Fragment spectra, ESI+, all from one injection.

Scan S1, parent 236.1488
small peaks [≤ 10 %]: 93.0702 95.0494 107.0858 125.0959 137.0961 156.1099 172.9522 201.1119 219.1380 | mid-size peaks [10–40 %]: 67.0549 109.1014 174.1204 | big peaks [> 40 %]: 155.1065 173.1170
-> Likely formula C10H18O5 ([M+NH4]+, ion C10H22NO5+). Observed at 170 s.
Possible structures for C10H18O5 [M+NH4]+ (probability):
  2-Hydroxydecanedioic acid, O=C(O)CCCCCCCC(O)C(=O)O 0.53
  not listed 0.47

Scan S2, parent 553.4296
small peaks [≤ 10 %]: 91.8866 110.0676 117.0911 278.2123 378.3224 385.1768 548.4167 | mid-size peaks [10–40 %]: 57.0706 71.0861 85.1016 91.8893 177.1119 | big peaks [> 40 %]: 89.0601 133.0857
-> Likely formula C29H60O9 ([M+H]+, ion C29H61O9+). Likely class: Organooxygen compounds. Observed at 367 s.
Possible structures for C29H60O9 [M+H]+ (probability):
  CCCCCCCCCCCCCOCCOCCOCCOCCOCCOCCOCCOCCO 0.27
  CCCCCCC(C)CCCCCOCCOCCOCCOCCOCCOCCOCCOCCO (in silico) 0.03
  not listed 0.70

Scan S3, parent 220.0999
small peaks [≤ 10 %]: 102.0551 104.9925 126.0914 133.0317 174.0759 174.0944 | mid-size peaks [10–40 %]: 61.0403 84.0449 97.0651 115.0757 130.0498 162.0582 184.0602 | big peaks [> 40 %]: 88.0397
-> Likely formula C9H17NO3S ([M+H]+, ion C9H18NO3S+). Likely class: Carboxylic acids and derivatives. Observed at 25 s.

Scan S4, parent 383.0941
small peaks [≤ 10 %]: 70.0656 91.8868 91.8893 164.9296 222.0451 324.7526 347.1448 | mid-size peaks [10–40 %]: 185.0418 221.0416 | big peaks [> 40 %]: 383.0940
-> Likely formula C15H20O10 ([M+Na]+, ion C15H20NaO10+). Observed at 61 s.
Possible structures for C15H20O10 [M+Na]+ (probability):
  Benzoic acid + 1O, 2MeO, O-Hex, COc1cc(C(=O)OC2OC(CO)C(O)C(O)C2O)cc(OC)c1O 0.07
  Glucosyringic acid, COc1cc(C(=O)O)cc(OC)c1OC1OC(CO)C(O)C(O)C1O 0.07
  not listed 0.86

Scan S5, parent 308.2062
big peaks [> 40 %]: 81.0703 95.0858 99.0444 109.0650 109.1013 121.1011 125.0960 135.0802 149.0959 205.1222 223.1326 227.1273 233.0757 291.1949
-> Ion formula C14H30NO6+; adduct and structure open. Observed at 175 s.

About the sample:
Source: Homo sapiens
Mass spectrometer: Q Exactive
Study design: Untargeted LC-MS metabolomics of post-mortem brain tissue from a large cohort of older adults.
Sample metadata: material: brain tissue
Project: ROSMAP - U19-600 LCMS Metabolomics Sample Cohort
